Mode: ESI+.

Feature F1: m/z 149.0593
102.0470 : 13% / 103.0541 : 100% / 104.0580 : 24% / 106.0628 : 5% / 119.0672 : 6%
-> Likely formula C9H8O2 ([M+H]+, ion C9H9O2+). (p = 0.94). Eluted at 152 s.
Chance of each structure for C9H8O2 [M+H]+: Cinnamic acid, O=C(O)C=Cc1ccccc1: 0.37; none of these: 0.63

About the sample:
Species: Staphylococcus aureus
MS platform: maXis
Sample: method: C18 reversed phase, ESI positive, maXis Q-TOF; strain: JE2; material: culture supernatant XAD16 extract; setting: anaerobic culture; treatment: monoculture; medium: BHI liquid medium
Data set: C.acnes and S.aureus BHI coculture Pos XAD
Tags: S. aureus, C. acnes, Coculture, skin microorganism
